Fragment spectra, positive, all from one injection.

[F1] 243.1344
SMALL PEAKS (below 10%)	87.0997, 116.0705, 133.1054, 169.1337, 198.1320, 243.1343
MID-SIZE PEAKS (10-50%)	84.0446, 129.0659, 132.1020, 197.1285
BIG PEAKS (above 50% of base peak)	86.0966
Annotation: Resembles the [M+H]+ spectrum of Pyroglutamylvaline (CC(C)C(NC(=O)C1CCC(=O)N1)C(=O)O, m/z 229.1183); the precursor differs by +CH2. That gives C11H18N2O4 ([M+H]+). Suggests one more CH2 (methylated form or homolog). The formula is firmer than the structure. Elutes at 108 s.
Peaks:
  m/z 84.0446 C4H6NO+ (loss of C7H13NO3)
  m/z 86.0966 C5H12N+ (loss of C6H7NO4)
  m/z 116.0705 C5H10NO2+ (loss of C6H9NO2)
  m/z 129.0659 C5H9N2O2+ (loss of C6H10O2)
  m/z 132.1020 C6H14NO2+ (loss of C5H5NO2)
  m/z 169.1337 C9H17N2O+ (loss of C2H2O3)
  m/z 197.1285 C10H17N2O2+ (loss of CH2O2)
  m/z 243.1343 C11H19N2O4+ precursor

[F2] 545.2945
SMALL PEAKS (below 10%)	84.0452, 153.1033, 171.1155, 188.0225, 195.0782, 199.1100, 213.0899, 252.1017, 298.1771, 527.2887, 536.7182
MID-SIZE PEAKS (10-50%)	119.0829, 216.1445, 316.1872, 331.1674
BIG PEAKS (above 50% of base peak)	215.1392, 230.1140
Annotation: Ion C23H41N6O9+, likely [M+H]+ of C23H40N6O9; structure open. Likely class: Carboxylic acids and derivatives. Estimated probability 0.97. Elutes at 56 s.
Peaks:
  m/z 84.0452 C4H6NO+
  m/z 153.1033 C8H13N2O+
  m/z 215.1392 C10H19N2O3+
  m/z 230.1140 C9H16N3O4+
  m/z 252.1017 C16H14NO2+
  m/z 298.1771 C14H24N3O4+
  m/z 316.1872 C14H26N3O5+
Structure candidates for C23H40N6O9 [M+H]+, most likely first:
  CC(C)C(NC(=O)C1CCCN1C(=O)C(NC(=O)C(CCC(N)=O)NC(=O)C(N)C(C)O)C(C)O)C(=O)O (in silico): 0.22
  something else: 0.78

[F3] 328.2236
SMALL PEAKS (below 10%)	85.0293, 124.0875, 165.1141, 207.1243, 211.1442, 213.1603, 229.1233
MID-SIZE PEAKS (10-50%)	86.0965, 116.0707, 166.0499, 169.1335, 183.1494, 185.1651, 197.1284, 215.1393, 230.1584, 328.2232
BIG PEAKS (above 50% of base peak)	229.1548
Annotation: Ion C16H30N3O4+, likely [M+H]+ of C16H29N3O4; structure open. Likely class: Carboxylic acids and derivatives. Estimated probability 0.97. Elutes at 109 s.
Peaks:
  m/z 86.0965 C5H12N+
  m/z 116.0707 C5H10NO2+
  m/z 124.0875 C6H10N3+
  m/z 166.0499 C8H8NO3+ (loss of C8H22N2O)
  m/z 169.1335 C9H17N2O+ (loss of C7H13NO3)
  m/z 183.1494 C10H19N2O+ (loss of C6H11NO3)
  m/z 185.1651 C10H21N2O+ (loss of C6H9NO3)
  m/z 197.1284 C10H17N2O2+ (loss of C6H13NO2)
  m/z 211.1442 C11H19N2O2+ (loss of C5H11NO2)
  m/z 213.1603 C11H21N2O2+ (loss of C5H9NO2)
  m/z 215.1393 C10H19N2O3+ (loss of C6H11NO)
  m/z 229.1548 C11H21N2O3+ (loss of C5H9NO)
  m/z 328.2232 C16H30N3O4+ precursor
Structure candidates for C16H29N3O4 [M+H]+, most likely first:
  Val-Leu-Pro, CC(C)CC(NC(=O)C(N)C(C)C)C(=O)N1CCCC1C(=O)O: 0.30
  Val-Ile-Pro, CCC(C)C(NC(=O)C(N)C(C)C)C(=O)N1CCCC1C(=O)O: 0.11
  Diprotin B, CC(C)CC(NC(=O)C1CCCN1C(=O)C(N)C(C)C)C(=O)O: 0.06
  Leu-Val-Pro, CC(C)CC(N)C(=O)NC(C(=O)N1CCCC1C(=O)O)C(C)C: 0.03
  CCC(C)C(NC(=O)C1CCCN1C(=O)C(N)C(C)C)C(=O)O: 0.03
  something else: 0.47

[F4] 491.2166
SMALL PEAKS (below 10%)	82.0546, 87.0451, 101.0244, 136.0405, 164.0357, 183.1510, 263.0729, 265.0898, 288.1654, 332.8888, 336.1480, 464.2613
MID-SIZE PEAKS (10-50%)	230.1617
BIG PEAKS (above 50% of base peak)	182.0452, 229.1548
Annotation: Ion C20H35N4O8S+, likely [M+H]+ of C20H34N4O8S; structure open. Estimated probability 0.94. Elutes at 79 s.
Peaks:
  m/z 182.0452 C8H8NO4+
  m/z 229.1548 C11H21N2O3+
  m/z 263.0729 C14H15O3S+
  m/z 265.0898 C14H17O3S+

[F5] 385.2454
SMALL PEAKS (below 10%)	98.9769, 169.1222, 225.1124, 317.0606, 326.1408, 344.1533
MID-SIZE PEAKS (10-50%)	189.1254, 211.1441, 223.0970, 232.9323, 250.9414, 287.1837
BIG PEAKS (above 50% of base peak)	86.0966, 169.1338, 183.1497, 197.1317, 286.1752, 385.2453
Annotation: Ion C18H33N4O5+, likely [M+H]+ of C18H32N4O5; structure open. Likely class: Polypeptides. Estimated probability 0.95. Elutes at 104 s.
Peaks:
  m/z 86.0966 C5H12N+
  m/z 169.1222 C10H17O2+
  m/z 169.1338 C9H17N2O+
  m/z 183.1497 C10H19N2O+
  m/z 189.1254 C11H15N3+•
  m/z 197.1317 C15H17+ (loss of C3H16N4O5)
  m/z 211.1441 C11H19N2O2+ (loss of C7H14N2O3)
  m/z 223.0970 C12H15O4+ (loss of C6H18N4O)
  m/z 225.1124 C12H17O4+ (loss of C6H16N4O)
  m/z 286.1752 C13H24N3O4+ (loss of C5H9NO)
  m/z 385.2453 C18H33N4O5+ precursor
Structure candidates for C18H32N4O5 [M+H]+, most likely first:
  CC(C)CC(NC(=O)C1CCCN1C(=O)C(N)C(C)C)C(=O)NCC(=O)O (in silico): 0.15
  CCC(C)C(NC(=O)C1CCCN1C(=O)C(N)C(C)C)C(=O)NCC(=O)O (in silico): 0.04
  something else: 0.81

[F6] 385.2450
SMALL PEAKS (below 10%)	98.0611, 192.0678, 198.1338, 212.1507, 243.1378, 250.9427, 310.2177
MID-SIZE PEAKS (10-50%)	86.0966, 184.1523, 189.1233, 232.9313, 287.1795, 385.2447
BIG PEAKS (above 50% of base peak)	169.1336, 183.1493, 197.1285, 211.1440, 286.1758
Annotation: Ion C18H33N4O5+, likely [M+H]+ of C18H32N4O5; structure open. Likely class: Polypeptides. Estimated probability 0.97. Elutes at 98 s.
Peaks:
  m/z 86.0966 C5H12N+
  m/z 169.1336 C9H17N2O+
  m/z 183.1493 C10H19N2O+
  m/z 189.1233 C8H17N2O3+ (loss of C10H16N2O2)
  m/z 197.1285 C10H17N2O2+ (loss of C8H16N2O3)
  m/z 211.1440 C11H19N2O2+ (loss of C7H14N2O3)
  m/z 243.1378 C16H19O2+ (loss of C2H14N4O3)
  m/z 286.1758 C13H24N3O4+ (loss of C5H9NO)
  m/z 385.2447 C18H33N4O5+ precursor
Structure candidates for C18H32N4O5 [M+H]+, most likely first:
  CC(C)CC(NC(=O)C1CCCN1C(=O)C(N)C(C)C)C(=O)NCC(=O)O (in silico): 0.15
  CCC(C)C(NC(=O)C1CCCN1C(=O)C(N)C(C)C)C(=O)NCC(=O)O (in silico): 0.04
  something else: 0.81

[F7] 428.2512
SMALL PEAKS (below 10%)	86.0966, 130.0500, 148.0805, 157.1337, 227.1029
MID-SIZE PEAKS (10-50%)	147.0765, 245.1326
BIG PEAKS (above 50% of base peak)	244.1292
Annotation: Ion C19H34N5O6+, likely [M+H]+ of C19H33N5O6; structure open. Likely class: Polypeptides. Estimated probability 1.00. Elutes at 62 s.
Peaks:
  m/z 86.0966 C5H12N+
  m/z 130.0500 C5H8NO3+
  m/z 147.0765 C5H11N2O3+
  m/z 157.1337 C8H17N2O+
  m/z 227.1029 C10H15N2O4+
  m/z 244.1292 C10H18N3O4+ (loss of C9H16N2O2)
Structure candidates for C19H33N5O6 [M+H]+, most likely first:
  CCC(C)C(NC(=O)C(C)N)C(=O)N1CCCC1C(=O)NC(CCC(N)=O)C(=O)O (in silico): 0.14
  CC(C)CC(NC(=O)C(C)N)C(=O)N1CCCC1C(=O)NC(CCC(N)=O)C(=O)O (in silico): 0.09
  something else: 0.77

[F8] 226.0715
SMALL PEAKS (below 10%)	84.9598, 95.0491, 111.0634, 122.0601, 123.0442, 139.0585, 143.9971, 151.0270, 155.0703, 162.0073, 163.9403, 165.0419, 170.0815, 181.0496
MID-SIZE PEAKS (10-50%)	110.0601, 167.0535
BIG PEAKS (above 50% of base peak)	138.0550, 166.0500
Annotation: [M+H]+ of C10H11NO5. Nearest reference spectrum HDMBOA, COc1ccc2c(c1)OC(O)C(=O)N2OC; the fit is partial, so an isomer is as likely. Elutes at 110 s.
Peaks:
  m/z 110.0601 C6H8NO+ (loss of C4H4O4)
  m/z 122.0601 C7H8NO+ (loss of C3H4O4)
  m/z 138.0550 C7H8NO2+ (loss of C3H4O3)
  m/z 155.0703 C8H11O3+ (loss of C2HNO2)
  m/z 166.0500 C8H8NO3+ (loss of C2H4O2)

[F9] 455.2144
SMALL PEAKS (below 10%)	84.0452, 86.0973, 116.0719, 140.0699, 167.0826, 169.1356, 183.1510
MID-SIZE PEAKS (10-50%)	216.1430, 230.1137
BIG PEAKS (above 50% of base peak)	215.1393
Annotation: Ion formula C20H31N4O8+; adduct and structure open. Estimated probability 0.96. Elutes at 105 s.
Peaks:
  m/z 84.0452 C4H6NO+
  m/z 86.0973 C5H12N+
  m/z 140.0699 C7H10NO2+
  m/z 215.1393 C10H19N2O3+
  m/z 230.1137 C9H16N3O4+
Structure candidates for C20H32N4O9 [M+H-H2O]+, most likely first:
  CC(C)C(NC(=O)C1CCCN1C(=O)C(CCC(=O)O)NC(=O)C(N)CCC(=O)O)C(=O)O (in silico): 0.21
  something else: 0.79

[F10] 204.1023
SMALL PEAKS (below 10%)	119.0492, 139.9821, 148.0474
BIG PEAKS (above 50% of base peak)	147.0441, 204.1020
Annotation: Ion formula C12H14NO2+; adduct and structure open. Estimated probability 0.99. Elutes at 72 s.
Peaks:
  m/z 147.0441 C9H7O2+ (loss of C3H7N)
  m/z 204.1020 C12H14NO2+ precursor

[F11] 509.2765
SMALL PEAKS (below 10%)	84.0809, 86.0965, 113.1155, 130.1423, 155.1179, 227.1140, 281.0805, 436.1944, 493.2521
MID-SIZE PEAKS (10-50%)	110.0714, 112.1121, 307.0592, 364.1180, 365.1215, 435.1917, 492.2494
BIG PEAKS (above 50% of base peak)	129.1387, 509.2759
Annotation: Ion C28H37N4O5+, likely [M+H]+ of C28H36N4O5; structure open. Estimated probability 0.95. Elutes at 99 s.
Peaks:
  m/z 84.0809 C5H10N+
  m/z 86.0965 C5H12N+
  m/z 110.0714 C5H8N3+
  m/z 112.1121 C7H14N+
  m/z 129.1387 C7H17N2+
  m/z 155.1179 C8H15N2O+
  m/z 227.1140 C9H15N4O3+
  m/z 281.0805 C17H13O4+
  m/z 364.1180 C21H18NO5+ (loss of C7H19N3)
  m/z 435.1917 C25H27N2O5+ (loss of C3H10N2)
  m/z 492.2494 C28H34N3O5+ (loss of NH3)
  m/z 509.2759 C28H37N4O5+ precursor

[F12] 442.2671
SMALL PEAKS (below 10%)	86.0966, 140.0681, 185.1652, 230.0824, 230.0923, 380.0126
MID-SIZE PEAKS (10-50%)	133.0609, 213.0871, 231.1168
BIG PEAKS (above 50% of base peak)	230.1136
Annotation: Ion C20H36N5O6+, likely [M+H]+ of C20H35N5O6; structure open. Estimated probability 0.98. Elutes at 43 s.
Peaks:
  m/z 86.0966 C5H12N+
  m/z 133.0609 C4H9N2O3+
  m/z 185.1652 C10H21N2O+
  m/z 213.0871 C9H13N2O4+
  m/z 230.0923 C12H12N3O2+
  m/z 230.1136 C9H16N3O4+
Structure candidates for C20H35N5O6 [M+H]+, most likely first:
  CCC(C)C(N)C(=O)NC(C(=O)N1CCCC1C(=O)NC(CC(N)=O)C(=O)O)C(C)C (in silico): 0.10
  CC(C)CC(N)C(=O)NC(C(=O)N1CCCC1C(=O)NC(CC(N)=O)C(=O)O)C(C)C (in silico): 0.07
  something else: 0.83

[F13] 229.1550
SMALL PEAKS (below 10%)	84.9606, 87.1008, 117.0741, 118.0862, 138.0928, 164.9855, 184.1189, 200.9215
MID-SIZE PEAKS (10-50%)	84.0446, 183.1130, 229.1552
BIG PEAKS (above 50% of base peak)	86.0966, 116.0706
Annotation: Ion C11H21N2O3+, likely [M+H]+ of C11H20N2O3; structure open. Estimated probability 0.96. Elutes at 62 s.
Peaks:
  m/z 84.0446 C4H6NO+ (loss of C7H15NO2)
  m/z 86.0966 C5H12N+ (loss of C6H9NO3)
  m/z 116.0706 C5H10NO2+ (loss of C6H11NO)
  m/z 118.0862 C5H12NO2+ (loss of C6H9NO)
  m/z 183.1130 C9H15N2O2+ (loss of C2H6O)
  m/z 229.1552 C11H21N2O3+ precursor
Structure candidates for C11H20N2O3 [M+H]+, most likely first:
  Leucylproline, CC(C)CC(N)C(=O)N1CCCC1C(=O)O: 0.07
  H-Ile-Pro-OH, CCC(C)C(N)C(=O)N1CCCC1C(=O)O: 0.04
  something else: 0.89

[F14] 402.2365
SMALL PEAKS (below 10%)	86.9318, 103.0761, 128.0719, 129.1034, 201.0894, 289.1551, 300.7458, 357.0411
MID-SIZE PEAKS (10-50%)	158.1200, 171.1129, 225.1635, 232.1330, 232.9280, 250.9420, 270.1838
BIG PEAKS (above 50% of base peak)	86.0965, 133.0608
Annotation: Ion C17H32N5O6+, likely [M+H]+ of C17H31N5O6; structure open. Likely class: Polypeptides. Estimated probability 0.93. Elutes at 57 s.
Peaks:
  m/z 86.0965 C5H12N+
  m/z 103.0761 C5H11O2+
  m/z 133.0608 C4H9N2O3+
  m/z 171.1129 C8H15N2O2+
  m/z 232.1330 C14H18NO2+ (loss of C3H14N4O4)
  m/z 289.1551 C16H21N2O3+ (loss of CH11N3O3)

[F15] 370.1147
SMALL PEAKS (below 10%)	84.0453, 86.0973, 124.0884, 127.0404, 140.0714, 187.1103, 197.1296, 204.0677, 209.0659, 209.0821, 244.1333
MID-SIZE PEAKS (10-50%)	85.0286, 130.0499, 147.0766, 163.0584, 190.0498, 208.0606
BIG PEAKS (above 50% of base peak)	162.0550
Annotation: Ion C16H20NO9+, likely [M+H]+ of C16H19NO9; structure open. Estimated probability 0.96. Elutes at 84 s.
Peaks:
  m/z 84.0453 C4H6NO+
  m/z 85.0286 C4H5O2+
  m/z 86.0973 C5H12N+
  m/z 130.0499 C5H8NO3+
  m/z 162.0550 C9H8NO2+
  m/z 190.0498 C10H8NO3+ (loss of C6H12O6)
  m/z 208.0606 C10H10NO4+ (loss of C6H10O5)
Structure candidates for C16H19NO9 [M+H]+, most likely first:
  7-hydroxy-2-oxindole-3-acetic acid beta-glucoside, O=C(O)CC1C(=O)Nc2c(OC3OC(CO)C(O)C(O)C3O)cccc21: 0.14
  something else: 0.86

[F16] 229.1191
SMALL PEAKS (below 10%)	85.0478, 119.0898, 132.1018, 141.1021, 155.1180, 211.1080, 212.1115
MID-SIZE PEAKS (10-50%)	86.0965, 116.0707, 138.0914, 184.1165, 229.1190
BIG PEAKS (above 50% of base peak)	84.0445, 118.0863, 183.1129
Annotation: Level 3: C10H16N2O4 | [M+H]+ | Pyroglutamylvaline or isomer | CC(C)C(NC(=O)C1CCC(=O)N1)C(=O)O. Compound class: Organic acids and derivatives / Carboxylic acids and derivatives. Elutes at 53 s.
Peaks:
  m/z 84.0445 C4H6NO+ (loss of C6H11NO3)
  m/z 86.0965 C5H12N+ (loss of C5H5NO4)
  m/z 116.0707 C5H10NO2+ (loss of C5H7NO2)
  m/z 118.0863 C5H12NO2+ (loss of C5H5NO2)
  m/z 138.0914 C8H12NO+ (loss of C2H5NO3)
  m/z 155.1180 C8H15N2O+ (loss of C2H2O3)
  m/z 183.1129 C9H15N2O2+ (loss of CH2O2)
  m/z 211.1080 C10H15N2O3+ (loss of H2O)
  m/z 229.1190 C10H17N2O4+ precursor

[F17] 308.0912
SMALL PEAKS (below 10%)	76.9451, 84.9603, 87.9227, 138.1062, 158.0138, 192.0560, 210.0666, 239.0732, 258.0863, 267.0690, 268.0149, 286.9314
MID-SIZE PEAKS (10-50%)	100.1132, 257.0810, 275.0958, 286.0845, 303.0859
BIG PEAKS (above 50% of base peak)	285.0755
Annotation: Not annotated. Elutes at 55 s.

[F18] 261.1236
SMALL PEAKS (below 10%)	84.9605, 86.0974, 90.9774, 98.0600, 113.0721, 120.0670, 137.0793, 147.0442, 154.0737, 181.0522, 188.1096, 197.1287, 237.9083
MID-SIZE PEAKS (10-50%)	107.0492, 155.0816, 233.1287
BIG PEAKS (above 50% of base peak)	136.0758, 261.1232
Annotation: Formula C14H16N2O3, ion [M+H]+. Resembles cyclo(tyrosyl-prolyl) (C12CCCN1C(=O)C(Cc1ccc(O)cc1)N=C2O) but not peak for peak; possibly an isomer. Belongs to Organic acids and derivatives / Carboxylic acids and derivatives. Elutes at 83 s.
Peaks:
  m/z 98.0600 C5H8NO+ (loss of C9H9NO2)
  m/z 107.0492 C7H7O+ (loss of C7H10N2O2)
  m/z 136.0758 C8H10NO+ (loss of C6H7NO2)
  m/z 147.0442 C9H7O2+ (loss of C5H10N2O)
  m/z 155.0816 C7H11N2O2+ (loss of C7H6O)
  m/z 233.1287 C13H17N2O2+ (loss of CO)
  m/z 261.1232 C14H17N2O3+ precursor

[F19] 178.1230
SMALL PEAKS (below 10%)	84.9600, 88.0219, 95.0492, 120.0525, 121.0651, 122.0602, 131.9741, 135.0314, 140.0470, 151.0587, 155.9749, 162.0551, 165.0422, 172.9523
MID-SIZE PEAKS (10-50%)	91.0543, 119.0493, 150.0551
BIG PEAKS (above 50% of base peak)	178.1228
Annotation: Ion formula C11H16NO+; adduct and structure open. Estimated probability 0.96. Elutes at 59 s.
Peaks:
  m/z 91.0543 C7H7+ (loss of C4H9NO)
  m/z 95.0492 C6H7O+ (loss of C5H9N)
  m/z 119.0493 C8H7O+ (loss of C3H9N)
  m/z 122.0602 C7H8NO+ (loss of C4H8)
  m/z 178.1228 C11H16NO+ precursor

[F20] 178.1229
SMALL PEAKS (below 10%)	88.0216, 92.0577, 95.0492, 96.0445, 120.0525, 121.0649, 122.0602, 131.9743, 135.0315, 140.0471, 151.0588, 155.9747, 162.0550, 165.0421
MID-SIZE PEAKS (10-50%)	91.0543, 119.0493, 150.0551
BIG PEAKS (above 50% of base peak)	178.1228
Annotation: Ion formula C11H16NO+; adduct and structure open. Estimated probability 0.96. Elutes at 51 s.
Peaks:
  m/z 91.0543 C7H7+ (loss of C4H9NO)
  m/z 95.0492 C6H7O+ (loss of C5H9N)
  m/z 119.0493 C8H7O+ (loss of C3H9N)
  m/z 122.0602 C7H8NO+ (loss of C4H8)
  m/z 178.1228 C11H16NO+ precursor

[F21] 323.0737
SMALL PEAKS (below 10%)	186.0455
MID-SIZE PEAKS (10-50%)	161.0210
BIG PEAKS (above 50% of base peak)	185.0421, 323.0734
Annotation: Ion C13H16NaO8+, likely [M+Na]+ of C13H16O8; structure open. Estimated probability 0.99. Elutes at 46 s.
Peaks:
  m/z 161.0210 C7H6NaO3+ (loss of C6H10O5)
  m/z 185.0421 C6H10NaO5+ (loss of C7H6O3)
  m/z 323.0734 C13H16NaO8+ precursor
Structure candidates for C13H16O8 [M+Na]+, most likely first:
  1-(4-Hydroxybenzoyl)glucose, O=C(OC1OC(CO)C(O)C(O)C1O)c1ccc(O)cc1: 0.04
  Benzoic acid + 1O, O-Hex, O=C(O)c1ccccc1OC1OC(CO)C(O)C(O)C1O: 0.04
  glucosyl salicylate, O=C(OC1OC(CO)C(O)C(O)C1O)c1ccccc1O: 0.03
  something else: 0.89

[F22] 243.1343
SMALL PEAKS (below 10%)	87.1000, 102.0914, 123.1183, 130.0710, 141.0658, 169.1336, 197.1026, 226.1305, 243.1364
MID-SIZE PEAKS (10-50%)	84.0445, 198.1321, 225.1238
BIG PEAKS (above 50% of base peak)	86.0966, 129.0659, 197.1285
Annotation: Ion C11H19N2O4+, likely [M+H]+ of C11H18N2O4; structure open. Likely class: Carboxylic acids and derivatives. Estimated probability 0.83. Elutes at 100 s.
Peaks:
  m/z 84.0445 C4H6NO+ (loss of C7H13NO3)
  m/z 86.0966 C5H12N+ (loss of C6H7NO4)
  m/z 102.0914 C5H12NO+ (loss of C6H7NO3)
  m/z 129.0659 C5H9N2O2+ (loss of C6H10O2)
  m/z 141.0658 C6H9N2O2+ (loss of C5H10O2)
  m/z 169.1336 C9H17N2O+ (loss of C2H2O3)
  m/z 197.1285 C10H17N2O2+ (loss of CH2O2)
  m/z 225.1238 C11H17N2O3+ (loss of H2O)
  m/z 243.1364 C11H19N2O4+ precursor
Structure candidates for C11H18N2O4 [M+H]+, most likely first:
  3-(5-butan-2-yl-3,6-dioxopiperazin-2-yl)propanoic acid, CCC(C)C1NC(=O)C(CCC(=O)O)NC1=O: 0.06
  PyroglutamylIsoleucine, CCC(C)C(NC(=O)C1CCC(=O)N1)C(=O)O: 0.06
  Pyroglutamylleucine, CC(C)CC(NC(=O)C1CCC(=O)N1)C(=O)O: 0.05
  something else: 0.83

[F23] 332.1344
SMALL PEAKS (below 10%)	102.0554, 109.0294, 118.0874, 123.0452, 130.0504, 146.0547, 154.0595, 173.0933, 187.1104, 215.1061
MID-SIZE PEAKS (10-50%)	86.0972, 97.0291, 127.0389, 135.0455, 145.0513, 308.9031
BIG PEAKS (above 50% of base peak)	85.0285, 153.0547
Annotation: Ion C14H22NO8+, likely [M+NH4]+ of C14H18O8; structure open. Estimated probability 0.92. Elutes at 73 s.
Peaks:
  m/z 85.0285 C4H5O2+
  m/z 97.0291 C5H5O2+
  m/z 109.0294 C6H5O2+
  m/z 127.0389 C6H7O3+
  m/z 153.0547 C8H9O3+ (loss of C6H13NO5)

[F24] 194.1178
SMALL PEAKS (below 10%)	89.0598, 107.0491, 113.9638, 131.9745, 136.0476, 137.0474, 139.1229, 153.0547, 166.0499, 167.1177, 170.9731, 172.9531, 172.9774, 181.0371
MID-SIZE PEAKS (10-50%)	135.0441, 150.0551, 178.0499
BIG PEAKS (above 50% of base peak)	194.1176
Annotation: Ion formula C11H16NO2+; adduct and structure open. Estimated probability 0.98. Elutes at 36 s.
Peaks:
  m/z 107.0491 C7H7O+ (loss of C4H9NO)
  m/z 135.0441 C8H7O2+ (loss of C3H9N)
  m/z 150.0551 C8H8NO2+ (loss of C3H8)
  m/z 194.1176 C11H16NO2+ precursor

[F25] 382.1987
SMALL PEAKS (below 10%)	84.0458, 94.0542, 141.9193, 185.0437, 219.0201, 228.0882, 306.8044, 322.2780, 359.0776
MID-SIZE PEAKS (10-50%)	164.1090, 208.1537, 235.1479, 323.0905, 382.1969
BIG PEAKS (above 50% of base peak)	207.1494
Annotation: No annotation. Elutes at 87 s.

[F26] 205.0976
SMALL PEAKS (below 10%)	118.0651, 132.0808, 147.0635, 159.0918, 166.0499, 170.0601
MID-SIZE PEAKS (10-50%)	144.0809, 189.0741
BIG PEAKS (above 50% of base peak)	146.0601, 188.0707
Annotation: [M+H]+, C11H12N2O2, NC(Cc1c[nH]c2ccccc12)C(=O)O, Tryptophan [level 2] Could also be O=C(O)CNCc1c[nH]c2ccccc12. Elutes at 60 s.
Peaks:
  m/z 118.0651 C8H8N+ (loss of C3H5NO2)
  m/z 132.0808 C9H10N+ (loss of C2H3NO2)
  m/z 144.0809 C10H10N+ (loss of CH3NO2)
  m/z 146.0601 C9H8NO+ (loss of C2H5NO)
  m/z 159.0918 C10H11N2+ (loss of CH2O2)
  m/z 170.0601 C11H8NO+ (loss of H2O + NH3)
  m/z 188.0707 C11H10NO2+ (loss of NH3)

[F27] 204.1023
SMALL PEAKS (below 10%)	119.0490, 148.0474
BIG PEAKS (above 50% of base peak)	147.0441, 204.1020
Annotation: Ion formula C12H14NO2+; adduct and structure open. Estimated probability 0.99. Elutes at 77 s.
Peaks:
  m/z 147.0441 C9H7O2+ (loss of C3H7N)
  m/z 204.1020 C12H14NO2+ precursor

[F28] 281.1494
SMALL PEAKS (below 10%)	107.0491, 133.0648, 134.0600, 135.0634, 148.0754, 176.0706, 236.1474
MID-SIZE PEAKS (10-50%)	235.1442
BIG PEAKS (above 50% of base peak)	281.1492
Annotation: Best ion formula, uncertain: C14H21N2O4+. Likely class: Carboxylic acids and derivatives. Estimated probability 0.90. Elutes at 43 s.
Peaks:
  m/z 107.0491 C7H7O+ (loss of C7H14N2O3)
  m/z 133.0648 C9H9O+ (loss of C5H12N2O3)
  m/z 134.0600 C8H8NO+ (loss of C6H13NO3)
  m/z 176.0706 C10H10NO2+ (loss of C4H11NO2)
  m/z 235.1442 C13H19N2O2+ (loss of CH2O2)
  m/z 281.1492 C14H21N2O4+ precursor
Structure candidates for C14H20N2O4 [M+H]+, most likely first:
  CCC(C)C(N=Cc1c(CO)cnc(C)c1O)C(=O)O: 0.17
  Val-Tyr, CC(C)C(N)C(=O)NC(Cc1ccc(O)cc1)C(=O)O: 0.03
  something else: 0.80

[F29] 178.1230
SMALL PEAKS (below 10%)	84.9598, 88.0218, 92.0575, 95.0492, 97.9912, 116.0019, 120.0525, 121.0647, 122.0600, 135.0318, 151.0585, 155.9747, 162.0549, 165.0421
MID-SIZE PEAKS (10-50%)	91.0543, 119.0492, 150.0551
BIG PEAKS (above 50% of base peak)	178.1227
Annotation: Ion formula C11H16NO+; adduct and structure open. Estimated probability 0.96. Elutes at 106 s.
Peaks:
  m/z 91.0543 C7H7+ (loss of C4H9NO)
  m/z 119.0492 C8H7O+ (loss of C3H9N)
  m/z 122.0600 C7H8NO+ (loss of C4H8)
  m/z 178.1227 C11H16NO+ precursor

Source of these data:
Organism or sample type: Zea mays
Acquired on: Q-Exactive
Preparation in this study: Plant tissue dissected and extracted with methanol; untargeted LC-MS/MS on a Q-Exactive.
Sample: treatment: untreated control; material: corn plant tissue; extract: methanol
Dataset: Corn-Bacillus Interaction V
Accession: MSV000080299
